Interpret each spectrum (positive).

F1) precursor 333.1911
85.028:19[C4H5O2+] 93.070:49[C7H9+] 95.085:27[C7H11+] 107.085:95[C8H11+] 135.117:100[C10H15+] 153.127:29[C10H17O+]
-> Ion C16H29O7+, likely [M+H]+ of C16H28O7; structure open. Likely class: Prenol lipids. RT = 4.8 min

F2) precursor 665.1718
271.061:6[C15H11O5+] 283.061:21[C16H11O5+] 295.061:37[C17H11O5+] 313.071:100[C17H13O6+] 337.071:23[C19H13O6+] 343.081:7[C18H15O7+] 351.087:5[C20H15O6+] 361.071:7[C21H13O6+] 379.082:16[C21H15O7+] 397.092:8[C21H17O8+] 415.103:5[C21H19O9+] 439.103:15[C23H19O9+] 457.114:7[C23H21O10+] 483.092:7[C24H19O11+] 501.102:8[C24H21O12+] 519.113:8[C24H23O13+]
-> Ion C30H33O17+, likely [M+H]+ of C30H32O17; structure open. RT = 4.9 min

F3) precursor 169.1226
55.054:18[C4H7+] 57.033:6[C3H5O+] 57.070:5[C4H9+] 59.049:12[C3H7O+] 67.054:57[C5H7+] 69.070:12[C5H9+] 71.049:8[C4H7O+ (C6H10O lost)] 79.054:38[C6H7+ (C4H10O2 lost)] 81.070:100[C6H9+ (C4H8O2 lost)] 91.054:21[C7H7+ (C3H10O2 lost)] 93.070:8[C7H9+ (C3H8O2 lost)] 95.049:11[C6H7O+ (C4H10O lost)] 95.085:9[C7H11+ (C3H6O2 lost)] 105.070:16[C8H9+ (C2H8O2 lost)] 107.086:21[C8H11+ (C2H6O2 lost)] 109.065:7[C7H9O+ (C3H8O lost)] 109.101:8[C8H13+ (C2H4O2 lost)] 123.117:4[C9H15+ (CH2O2 lost)]
-> The ion is C10H17O2+. RT = 4.9 min

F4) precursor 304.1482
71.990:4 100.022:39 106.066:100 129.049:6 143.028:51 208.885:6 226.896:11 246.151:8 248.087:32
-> Unknown. RT = 5.0 min

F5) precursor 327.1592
89.060:4 103.054:7[C8H7+] 105.070:7[C8H9+] 121.065:4[C8H9O+] 131.049:20[C9H7O+] 133.065:35[C9H9O+] 135.081:16[C9H11O+] 137.060:100[C8H9O2+] 145.065:9[C10H9O+] 151.075:12[C9H11O2+] 163.075:38[C10H11O2+] 179.034:22[C9H7O4+] 180.038:46 299.068:7
-> The ion is C20H23O4+. RT = 5.0 min.
Structure candidates, most likely first: 30% Secoisolariciresinol, COc1cc(CC(CO)C(CO)Cc2ccc(O)c(OC)c2)ccc1O as [M+H-2H2O]+; 3% COc1ccc2c(c1)CC(C1COc3ccc(OC)cc3C1)CO2 as [M+H]+; 67% something else

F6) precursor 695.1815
309.077:18 321.077:34[C19H13O5+] 339.087:100[C19H15O6+] 349.108:9 351.087:85[C20H15O6+] 363.086:34[C21H15O6+] 365.103:11 369.098:41[C20H17O7+] 375.088:17 377.103:10[C22H17O6+] 379.118:14[C22H19O6+] 381.097:8[C21H17O7+] 389.102:18[C23H17O6+] 393.098:84[C22H17O7+] 405.098:41 417.098:46 423.108:19[C23H19O8+] 435.109:33 447.110:8 453.119:23[C24H21O9+] 459.108:11 465.119:8[C25H21O9+] 471.126:10 483.112:8[C21H23O13+] 495.131:9 509.109:21 519.132:8 527.117:8[C26H23O12+]
-> Ion C31H35O18+, likely [M+H]+ of C31H34O18; structure open. Likely class: Flavonoids. RT = 5.0 min

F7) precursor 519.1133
271.060:5[C15H11O5+] 283.060:53[C16H11O5+] 295.061:31[C17H11O5+] 311.056:7[C17H11O6+] 313.071:100[C17H13O6+] 323.092:8[C19H15O5+] 325.071:6[C18H13O6+] 337.071:18[C19H13O6+] 343.081:9[C18H15O7+] 349.070:5[C20H13O6+] 351.086:7[C20H15O6+] 361.069:7[C21H13O6+] 379.082:17[C21H15O7+] 397.091:8[C21H17O8+] 439.102:5[C23H19O9+ (CH4O4 lost)]
-> Ion C24H23O13+, likely [M+H]+ of C24H22O13; structure open. Likely class: Flavonoids. RT = 5.0 min

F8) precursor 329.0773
131.119:4 133.869:4 138.055:67[C7H8NO2+] 164.034:24[C8H6NO3+] 185.896:4 227.081:6[C13H11N2O2+] 237.066:82[C14H9N2O2+ (C2H4O4 lost)] 255.077:40[C14H11N2O3+ (C2H2O3 lost)] 256.061:11[C14H10NO4+ (C2H3NO2 lost)] 265.061:21[C15H9N2O3+ (CH2O2 + H2O lost)] 283.072:100[C15H11N2O4+ (CH2O2 lost)] 297.922:4 301.082:26[C15H13N2O5+ (CO lost)] 311.067:12[C16H11N2O5+ (H2O lost)]
-> Ion C16H13N2O6+, likely [M+H]+ of C16H12N2O6; structure open. RT = 5.0 min.
Structure candidates for C16H12N2O6 [M+H]+, most likely first: 12% O=CNc1ccc(O)c2c1C(=O)c1c(O)ccc(NC=O)c1C2O (in silico); 88% something else

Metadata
Sample origin: Piper
Mass spectrometer: Orbitrap ID-X
Preparation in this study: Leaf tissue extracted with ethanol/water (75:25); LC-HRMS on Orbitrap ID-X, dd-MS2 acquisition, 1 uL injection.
Material: leaf
Method: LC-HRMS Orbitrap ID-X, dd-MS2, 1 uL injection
Extract: ethanol/water 75:25
Project: Piper Plants LC-HRMS Screening
